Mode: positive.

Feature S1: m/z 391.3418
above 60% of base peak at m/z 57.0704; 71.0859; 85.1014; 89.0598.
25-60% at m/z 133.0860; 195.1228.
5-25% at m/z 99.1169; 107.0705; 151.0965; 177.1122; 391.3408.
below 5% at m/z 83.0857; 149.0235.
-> Ion formula C22H47O5+; adduct and structure open. Likely class: Organooxygen compounds. Elutes at 6.0 min.
Fragment ions: 57.0704 C4H9+; 71.0859 C5H11+; 83.0857 C6H11+; 85.1014 C6H13+; 99.1169 C7H15+; 107.0705 C4H11O3+; 151.0965 C6H15O4+; 195.1228 C8H19O5+; 391.3408 C22H47O5+ precursor

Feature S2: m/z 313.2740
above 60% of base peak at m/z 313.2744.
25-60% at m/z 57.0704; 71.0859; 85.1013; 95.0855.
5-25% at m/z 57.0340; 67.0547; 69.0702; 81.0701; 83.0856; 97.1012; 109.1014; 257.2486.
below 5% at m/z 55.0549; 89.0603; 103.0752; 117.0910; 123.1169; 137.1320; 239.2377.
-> Ion formula C19H37O3+; adduct and structure open. Likely class: Glycerolipids. Elutes at 6.4 min.
Fragment ions: 55.0549 C4H7+; 57.0340 C3H5O+; 57.0704 C4H9+; 67.0547 C5H7+; 69.0702 C5H9+; 71.0859 C5H11+; 81.0701 C6H9+; 83.0856 C6H11+; 85.1013 C6H13+; 95.0855 C7H11+; 97.1012 C7H13+; 103.0752 C5H11O2+; 109.1014 C8H13+; 117.0910 C6H13O2+; 123.1169 C9H15+; 137.1320 C10H17+; 239.2377 C16H31O+; 257.2486 C16H33O2+; 313.2744 C19H37O3+ precursor

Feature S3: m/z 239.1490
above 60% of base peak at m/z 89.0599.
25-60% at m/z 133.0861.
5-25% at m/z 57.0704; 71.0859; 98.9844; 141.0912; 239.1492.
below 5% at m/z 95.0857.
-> Ion formula C10H23O6+; adduct and structure open. Likely class: Organooxygen compounds. May be an in-source fragment. Elutes at 5.9 min.
Fragment ions: 57.0704 C4H9+; 71.0859 C5H11+; 89.0599 C4H9O2+; 95.0857 C7H11+; 133.0861 C6H13O3+; 141.0912 C8H13O2+; 239.1492 C10H23O6+ precursor

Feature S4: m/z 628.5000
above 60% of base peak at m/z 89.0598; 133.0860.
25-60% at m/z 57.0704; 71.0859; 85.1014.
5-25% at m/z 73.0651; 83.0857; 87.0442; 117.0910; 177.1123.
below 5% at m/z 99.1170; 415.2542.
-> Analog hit: Polidocanol | CCCCCCCCCCCCOCCOCCOCCOCCOCCOCCOCCOCCOCCO | [M+NH4]+ | delta +28.0313 | +C2H4. Likely C32H66O10, observed as [M+NH4]+. Most simply C2H4 more (chain two carbons longer, or two methyls), position undetermined. Elutes at 6.0 min.
Fragment ions: 57.0704 C4H9+; 71.0859 C5H11+; 73.0651 C4H9O+; 83.0857 C6H11+; 85.1014 C6H13+; 87.0442 C4H7O2+; 89.0598 C4H9O2+; 99.1170 C7H15+; 117.0910 C6H13O2+; 133.0860 C6H13O3+; 177.1123 C8H17O4+; 415.2542 C18H39O10+

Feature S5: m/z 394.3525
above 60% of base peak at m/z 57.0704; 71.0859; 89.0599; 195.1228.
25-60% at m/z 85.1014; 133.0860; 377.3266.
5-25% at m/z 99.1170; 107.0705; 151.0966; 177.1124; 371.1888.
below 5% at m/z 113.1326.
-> C21H48NO5+; most likely C21H44O5 as [M+NH4]+. No structure assigned. Likely class: Organooxygen compounds. Elutes at 5.8 min.
Fragment ions: 57.0704 C4H9+; 71.0859 C5H11+; 85.1014 C6H13+; 99.1170 C7H15+; 107.0705 C4H11O3+; 113.1326 C8H17+; 151.0966 C6H15O4+; 195.1228 C8H19O5+; 377.3266 C21H45O5+
Ranked candidates for C21H44O5 [M+NH4]+: 2-[2-[2-(2-tridecoxyethoxy)ethoxy]ethoxy]ethanol, CCCCCCCCCCCCCOCCOCCOCCOCCO, p=0.30; 2-[2-[2-[2-(11-methyldodecoxy)ethoxy]ethoxy]ethoxy]ethanol, CC(C)CCCCCCCCCCOCCOCCOCCOCCO, p=0.05; other, p=0.65

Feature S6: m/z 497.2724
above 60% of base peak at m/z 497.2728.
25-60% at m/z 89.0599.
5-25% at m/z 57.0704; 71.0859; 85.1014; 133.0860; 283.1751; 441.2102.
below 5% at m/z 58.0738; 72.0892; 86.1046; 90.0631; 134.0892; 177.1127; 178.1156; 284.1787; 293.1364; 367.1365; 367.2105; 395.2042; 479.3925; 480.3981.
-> C24H42NaO9+; most likely C24H42O9 as [M+Na]+. No structure assigned. Elutes at 6.1 min.
Fragment ions: 57.0704 C4H9+; 71.0859 C5H11+; 85.1014 C6H13+; 89.0599 C4H9O2+; 133.0860 C6H13O3+; 177.1127 C8H17O4+; 283.1751 C12H27O7+; 293.1364 C14H22NaO5+; 367.1365 C16H24NaO8+; 367.2105 C18H32NaO6+; 395.2042 C19H32NaO7+; 441.2102 C20H34NaO9+; 497.2728 C24H42NaO9+ precursor

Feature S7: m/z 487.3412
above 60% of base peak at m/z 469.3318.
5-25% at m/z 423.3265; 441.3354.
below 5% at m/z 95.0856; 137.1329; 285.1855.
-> Ion formula C30H47O5+; adduct and structure open. Elutes at 6.2 min.
Fragment ions: 95.0856 C7H11+; 137.1329 C10H17+; 285.1855 C19H25O2+; 423.3265 C29H43O2+; 441.3354 C29H45O3+; 469.3318 C30H45O4+

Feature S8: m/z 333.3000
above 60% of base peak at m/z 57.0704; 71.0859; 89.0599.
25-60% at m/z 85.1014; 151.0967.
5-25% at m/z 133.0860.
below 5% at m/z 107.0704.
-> Ion formula C19H41O4+; adduct and structure open. Likely class: Organooxygen compounds. Elutes at 5.8 min.
Fragment ions: 57.0704 C4H9+; 71.0859 C5H11+; 85.1014 C6H13+; 107.0704 C4H11O3+; 151.0967 C6H15O4+

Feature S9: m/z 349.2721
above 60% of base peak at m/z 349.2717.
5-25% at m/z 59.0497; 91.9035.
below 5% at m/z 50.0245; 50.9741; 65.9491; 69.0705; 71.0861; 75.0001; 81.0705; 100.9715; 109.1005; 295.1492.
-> Ion formula C20H38NaO3+; adduct and structure open. This ion alone may not settle the call. Elutes at 6.3 min.
Fragment ions: 59.0497 C3H7O+; 69.0705 C5H9+; 71.0861 C5H11+; 81.0705 C6H9+; 109.1005 C8H13+; 349.2717 C20H38NaO3+ precursor

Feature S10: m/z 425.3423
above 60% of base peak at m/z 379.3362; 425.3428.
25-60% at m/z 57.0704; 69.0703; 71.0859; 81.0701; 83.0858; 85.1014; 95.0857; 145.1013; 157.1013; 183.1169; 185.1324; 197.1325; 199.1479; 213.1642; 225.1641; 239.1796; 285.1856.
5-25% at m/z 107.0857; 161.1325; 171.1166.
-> Ion formula C29H45O2+; adduct and structure open. Elutes at 6.4 min.
Fragment ions: 57.0704 C4H9+; 69.0703 C5H9+; 71.0859 C5H11+; 81.0701 C6H9+; 83.0858 C6H11+; 85.1014 C6H13+; 95.0857 C7H11+; 107.0857 C8H11+; 145.1013 C11H13+; 157.1013 C12H13+; 161.1325 C12H17+; 171.1166 C13H15+; 183.1169 C14H15+; 185.1324 C14H17+; 197.1325 C15H17+; 199.1479 C15H19+; 213.1642 C16H21+; 225.1641 C17H21+; 239.1796 C18H23+; 285.1856 C19H25O2+; 379.3362 C28H43+; 425.3428 C29H45O2+ precursor

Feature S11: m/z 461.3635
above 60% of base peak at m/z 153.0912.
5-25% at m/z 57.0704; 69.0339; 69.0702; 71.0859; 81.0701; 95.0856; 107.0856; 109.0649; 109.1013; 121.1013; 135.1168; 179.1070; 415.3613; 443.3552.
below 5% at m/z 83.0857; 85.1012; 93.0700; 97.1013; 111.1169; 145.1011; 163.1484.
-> Ion formula C29H49O4+; adduct and structure open. Elutes at 6.3 min.
Fragment ions: 57.0704 C4H9+; 69.0339 C4H5O+; 69.0702 C5H9+; 71.0859 C5H11+; 81.0701 C6H9+; 83.0857 C6H11+; 85.1012 C6H13+; 93.0700 C7H9+; 95.0856 C7H11+; 97.1013 C7H13+; 107.0856 C8H11+; 109.0649 C7H9O+; 109.1013 C8H13+; 111.1169 C8H15+; 121.1013 C9H13+; 135.1168 C10H15+; 145.1011 C11H13+; 153.0912 C9H13O2+; 163.1484 C12H19+; 179.1070 C11H15O2+

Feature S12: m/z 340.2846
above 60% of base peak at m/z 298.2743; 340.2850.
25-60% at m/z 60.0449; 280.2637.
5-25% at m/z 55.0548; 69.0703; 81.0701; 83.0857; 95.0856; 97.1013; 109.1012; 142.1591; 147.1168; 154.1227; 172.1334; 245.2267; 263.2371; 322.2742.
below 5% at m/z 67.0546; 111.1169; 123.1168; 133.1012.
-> C20H38NO3+; most likely C20H37NO3 as [M+H]+. No structure assigned. Likely class: Fatty Acyls. Elutes at 6.0 min.
Fragment ions: 55.0548 C4H7+; 60.0449 C2H6NO+; 67.0546 C5H7+; 69.0703 C5H9+; 81.0701 C6H9+; 83.0857 C6H11+; 95.0856 C7H11+; 97.1013 C7H13+; 109.1012 C8H13+; 111.1169 C8H15+; 123.1168 C9H15+; 133.1012 C10H13+; 142.1591 C9H20N+; 147.1168 C11H15+; 154.1227 C9H16NO+; 172.1334 C9H18NO2+; 245.2267 C18H29+; 263.2371 C18H31O+; 280.2637 C18H34NO+; 298.2743 C18H36NO2+; 322.2742 C20H36NO2+; 340.2850 C20H38NO3+ precursor

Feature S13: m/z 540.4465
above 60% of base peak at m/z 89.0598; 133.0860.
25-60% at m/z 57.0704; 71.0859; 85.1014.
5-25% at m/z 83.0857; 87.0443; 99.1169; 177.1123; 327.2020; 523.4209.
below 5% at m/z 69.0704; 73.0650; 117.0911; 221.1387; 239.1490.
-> C28H62NO8+; most likely C28H58O8 as [M+NH4]+. No structure assigned. Likely class: Organooxygen compounds. Elutes at 6.0 min.
Fragment ions: 57.0704 C4H9+; 69.0704 C5H9+; 71.0859 C5H11+; 73.0650 C4H9O+; 83.0857 C6H11+; 85.1014 C6H13+; 87.0443 C4H7O2+; 99.1169 C7H15+; 117.0911 C6H13O2+; 239.1490 C10H23O6+; 327.2020 C14H31O8+; 523.4209 C28H59O8+
Ranked candidates for C28H58O8 [M+NH4]+: CCCCCCCCCCCCCCOCCOCCOCCOCCOCCOCCOCCO, p=0.48; other, p=0.52

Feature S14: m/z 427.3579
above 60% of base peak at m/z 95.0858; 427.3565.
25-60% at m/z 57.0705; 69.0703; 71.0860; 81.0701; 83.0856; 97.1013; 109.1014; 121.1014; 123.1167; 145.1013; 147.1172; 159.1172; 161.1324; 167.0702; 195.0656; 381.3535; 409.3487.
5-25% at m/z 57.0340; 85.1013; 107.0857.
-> Ion formula C29H47O2+; adduct and structure open. Likely class: Steroids and steroid derivatives. Elutes at 6.1 min.
Fragment ions: 57.0340 C3H5O+; 57.0705 C4H9+; 69.0703 C5H9+; 71.0860 C5H11+; 81.0701 C6H9+; 83.0856 C6H11+; 85.1013 C6H13+; 95.0858 C7H11+; 97.1013 C7H13+; 107.0857 C8H11+; 109.1014 C8H13+; 121.1014 C9H13+; 123.1167 C9H15+; 145.1013 C11H13+; 147.1172 C11H15+; 159.1172 C12H15+; 161.1324 C12H17+; 427.3565 C29H47O2+ precursor
Ranked candidates for C29H46O2 [M+H]+: CCC(CCC(C)C1CCC2(C)C1CCC1C2CC(=O)C2=CC(=O)CCC21C)C(C)C, p=0.07; CCC(CCC(C)C1CCC2C3=CC(=O)C4CC(=O)CCC4(C)C3CCC21C)C(C)C (in silico), p=0.06; other, p=0.87

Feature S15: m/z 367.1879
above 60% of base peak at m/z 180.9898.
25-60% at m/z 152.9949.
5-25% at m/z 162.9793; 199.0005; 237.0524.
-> C16H32O7P+; most likely C16H31O7P as [M+H]+. No structure assigned. Likely class: Organic phosphonic acids and derivatives. Elutes at 5.9 min.
Fragment ions: 152.9949 C3H6O5P+; 162.9793 C4H4O5P+; 180.9898 C4H6O6P+; 199.0005 C4H8O7P+; 237.0524 C8H14O6P+
Ranked candidates for C16H31O7P [M+H]+: CCCCOC(=O)CC(C(=O)O)P(=O)(OCCCC)OCCCC (in silico), p=0.07; CCCCOC(=O)CC(C(=O)OCCCC)P(=O)(OCC)OCC (in silico), p=0.05; other, p=0.88

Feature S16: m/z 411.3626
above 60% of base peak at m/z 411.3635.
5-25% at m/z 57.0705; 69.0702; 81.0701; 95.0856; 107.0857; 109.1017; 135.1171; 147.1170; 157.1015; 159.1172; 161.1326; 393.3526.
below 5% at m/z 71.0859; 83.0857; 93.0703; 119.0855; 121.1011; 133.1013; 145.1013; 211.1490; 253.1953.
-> Ion formula C29H47O+; adduct and structure open. Likely class: Steroids and steroid derivatives. Elutes at 6.4 min.
Fragment ions: 57.0705 C4H9+; 69.0702 C5H9+; 71.0859 C5H11+; 81.0701 C6H9+; 83.0857 C6H11+; 93.0703 C7H9+; 95.0856 C7H11+; 107.0857 C8H11+; 109.1017 C8H13+; 119.0855 C9H11+; 121.1011 C9H13+; 133.1013 C10H13+; 135.1171 C10H15+; 145.1013 C11H13+; 147.1170 C11H15+; 157.1015 C12H13+; 159.1172 C12H15+; 161.1326 C12H17+; 211.1490 C16H19+; 253.1953 C19H25+; 393.3526 C29H45+; 411.3635 C29H47O+ precursor

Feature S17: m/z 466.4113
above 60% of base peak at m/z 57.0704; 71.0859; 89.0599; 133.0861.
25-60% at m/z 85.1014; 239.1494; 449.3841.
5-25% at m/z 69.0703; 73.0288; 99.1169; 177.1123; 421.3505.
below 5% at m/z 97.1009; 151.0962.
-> C25H56NO6+; most likely C25H52O6 as [M+NH4]+. No structure assigned. Likely class: Organooxygen compounds. Elutes at 6.2 min.
Fragment ions: 57.0704 C4H9+; 69.0703 C5H9+; 71.0859 C5H11+; 73.0288 C3H5O2+; 85.1014 C6H13+; 97.1009 C7H13+; 99.1169 C7H15+; 151.0962 C6H15O4+; 239.1494 C10H23O6+; 449.3841 C25H53O6+
Ranked candidates for C25H52O6 [M+NH4]+: CCCCCCCCCCCCCCCOCCOCCOCCOCCOCCO, p=0.30; other, p=0.70

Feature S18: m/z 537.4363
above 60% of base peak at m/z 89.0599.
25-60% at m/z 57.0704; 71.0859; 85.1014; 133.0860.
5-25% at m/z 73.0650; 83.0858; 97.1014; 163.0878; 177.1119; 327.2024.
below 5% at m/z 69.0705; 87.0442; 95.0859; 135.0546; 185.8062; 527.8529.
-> C29H61O8+; most likely C29H60O8 as [M+H]+. No structure assigned. Likely class: Organooxygen compounds. Elutes at 6.2 min.
Fragment ions: 57.0704 C4H9+; 69.0705 C5H9+; 71.0859 C5H11+; 73.0650 C4H9O+; 83.0858 C6H11+; 85.1014 C6H13+; 87.0442 C4H7O2+; 95.0859 C7H11+; 97.1014 C7H13+; 327.2024 C14H31O8+
Ranked candidates for C29H60O8 [M+H]+: CCCCCCCCCCCCCCCOCCOCCOCCOCCOCCOCCOCCO, p=0.47; CC(C)CCCC(C)CCCC(C)CCOCCOCCOCCOCCOCCOCCOCCO, p=0.04; other, p=0.49

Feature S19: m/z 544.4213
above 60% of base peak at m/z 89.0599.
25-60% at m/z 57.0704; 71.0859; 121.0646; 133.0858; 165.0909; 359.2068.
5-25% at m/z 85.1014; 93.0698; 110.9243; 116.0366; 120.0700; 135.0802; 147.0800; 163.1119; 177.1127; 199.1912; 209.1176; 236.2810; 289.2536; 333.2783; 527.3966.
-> Ion formula C30H58NO7+; adduct and structure open. Likely class: Benzene and substituted derivatives. Elutes at 6.4 min.
Fragment ions: 57.0704 C4H9+; 71.0859 C5H11+; 85.1014 C6H13+; 93.0698 C7H9+; 121.0646 C8H9O+; 135.0802 C9H11O+; 147.0800 C10H11O+; 163.1119 C11H15O+; 165.0909 C10H13O2+; 209.1176 C12H17O3+; 289.2536 C20H33O+; 359.2068 C18H31O7+

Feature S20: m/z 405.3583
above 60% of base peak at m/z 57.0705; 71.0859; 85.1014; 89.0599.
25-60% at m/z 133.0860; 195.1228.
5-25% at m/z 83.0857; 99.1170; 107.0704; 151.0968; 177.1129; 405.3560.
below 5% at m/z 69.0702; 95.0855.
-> C23H49O5+; most likely C23H48O5 as [M+H]+. No structure assigned. Elutes at 6.3 min.
Fragment ions: 57.0705 C4H9+; 69.0702 C5H9+; 71.0859 C5H11+; 83.0857 C6H11+; 85.1014 C6H13+; 95.0855 C7H11+; 99.1170 C7H15+; 107.0704 C4H11O3+; 151.0968 C6H15O4+; 195.1228 C8H19O5+; 405.3560 C23H49O5+ precursor
Ranked candidates for C23H48O5 [M+H]+: 2-[2-[2-(2-pentadecoxyethoxy)ethoxy]ethoxy]ethanol, CCCCCCCCCCCCCCCOCCOCCOCCOCCO, p=0.30; CC(C)CCCC(C)CCCC(C)CCOCCOCCOCCOCCO, p=0.04; other, p=0.66

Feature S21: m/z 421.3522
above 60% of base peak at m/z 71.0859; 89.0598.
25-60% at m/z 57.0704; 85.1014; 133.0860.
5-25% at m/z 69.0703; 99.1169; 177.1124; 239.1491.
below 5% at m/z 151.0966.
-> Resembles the [M+H]+ spectrum of Laureth-5 (CCCCCCCCCCCCOCCOCCOCCOCCOCCO, m/z 407.3367); the precursor differs by +CH2. Ion C23H49O6+, neutral C23H48O6. Reads as one more CH2 (methylated form or homolog). Elutes at 5.8 min.
Fragment ions: 57.0704 C4H9+; 69.0703 C5H9+; 71.0859 C5H11+; 85.1014 C6H13+; 99.1169 C7H15+; 151.0966 C6H15O4+; 239.1491 C10H23O6+

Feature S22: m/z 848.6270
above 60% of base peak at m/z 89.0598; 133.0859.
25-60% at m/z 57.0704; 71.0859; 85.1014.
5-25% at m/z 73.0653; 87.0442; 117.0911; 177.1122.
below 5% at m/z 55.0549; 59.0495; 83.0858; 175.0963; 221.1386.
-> C42H90NO15+; most likely C42H86O15 as [M+NH4]+. No structure assigned. Elutes at 5.9 min.
Fragment ions: 55.0549 C4H7+; 57.0704 C4H9+; 59.0495 C3H7O+; 71.0859 C5H11+; 73.0653 C4H9O+; 83.0858 C6H11+; 85.1014 C6H13+; 87.0442 C4H7O2+; 89.0598 C4H9O2+; 117.0911 C6H13O2+; 133.0859 C6H13O3+; 175.0963 C8H15O4+; 177.1122 C8H17O4+; 221.1386 C10H21O5+
Ranked candidates for C42H86O15 [M+NH4]+: CCCCCCCCCCCCCCOCCOCCOCCOCCOCCOCCOCCOCCOCCOCCOCCOCCOCCOCCO, p=0.30; other, p=0.70

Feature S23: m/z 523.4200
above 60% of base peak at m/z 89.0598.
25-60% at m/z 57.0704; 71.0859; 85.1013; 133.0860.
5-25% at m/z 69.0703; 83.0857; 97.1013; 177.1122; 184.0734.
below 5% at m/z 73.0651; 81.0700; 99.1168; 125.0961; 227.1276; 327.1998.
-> C28H59O8+; most likely C28H58O8 as [M+H]+. No structure assigned. Likely class: Organooxygen compounds. Elutes at 6.0 min.
Fragment ions: 57.0704 C4H9+; 69.0703 C5H9+; 71.0859 C5H11+; 73.0651 C4H9O+; 81.0700 C6H9+; 83.0857 C6H11+; 85.1013 C6H13+; 97.1013 C7H13+; 99.1168 C7H15+; 125.0961 C8H13O+; 227.1276 C12H19O4+
Ranked candidates for C28H58O8 [M+H]+: CCCCCCCCCCCCCCOCCOCCOCCOCCOCCOCCOCCO, p=0.48; CCCCCCCCCCCC(C)COCCOCCOCCOCCOCCOCCOCCO (in silico), p=0.03; other, p=0.49

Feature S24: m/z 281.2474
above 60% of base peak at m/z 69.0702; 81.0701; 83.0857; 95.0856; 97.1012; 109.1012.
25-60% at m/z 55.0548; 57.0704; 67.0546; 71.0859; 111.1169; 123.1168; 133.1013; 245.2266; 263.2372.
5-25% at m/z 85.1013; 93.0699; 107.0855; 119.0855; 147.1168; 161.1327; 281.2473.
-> Ion formula C18H33O2+; adduct and structure open. Likely class: Fatty Acyls. Elutes at 6.0 min.
Fragment ions: 55.0548 C4H7+; 57.0704 C4H9+; 67.0546 C5H7+; 69.0702 C5H9+; 71.0859 C5H11+; 81.0701 C6H9+; 83.0857 C6H11+; 85.1013 C6H13+; 93.0699 C7H9+; 95.0856 C7H11+; 97.1012 C7H13+; 107.0855 C8H11+; 109.1012 C8H13+; 111.1169 C8H15+; 119.0855 C9H11+; 123.1168 C9H15+; 133.1013 C10H13+; 147.1168 C11H15+; 245.2266 C18H29+; 263.2372 C18H31O+; 281.2473 C18H33O2+ precursor

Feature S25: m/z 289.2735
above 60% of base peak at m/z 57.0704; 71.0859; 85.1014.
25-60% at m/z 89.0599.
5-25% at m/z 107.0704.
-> C17H37O3+; most likely C17H36O3 as [M+H]+. No structure assigned. Likely class: Organooxygen compounds. Elutes at 5.9 min.
Fragment ions: 57.0704 C4H9+; 71.0859 C5H11+; 85.1014 C6H13+; 107.0704 C4H11O3+
Ranked candidates for C17H36O3 [M+H]+: 2-(2-tridecoxyethoxy)ethanol, CCCCCCCCCCCCCOCCOCCO, p=0.27; other, p=0.73

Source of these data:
Source: Homo sapiens
Acquired on: Q Exactive
Study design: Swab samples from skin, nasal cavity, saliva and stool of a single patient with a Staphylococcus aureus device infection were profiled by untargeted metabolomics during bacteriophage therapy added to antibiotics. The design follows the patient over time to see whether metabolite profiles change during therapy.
Run details: treatment: bacteriophage therapy with antibiotics; clinical group: Staphylococcus aureus device infection; time: day 34; extract: methanol-water (4:1); material: saliva swab; method: C18 reverse phase, positive ESI, Q Exactive
Study: Bacteriophage
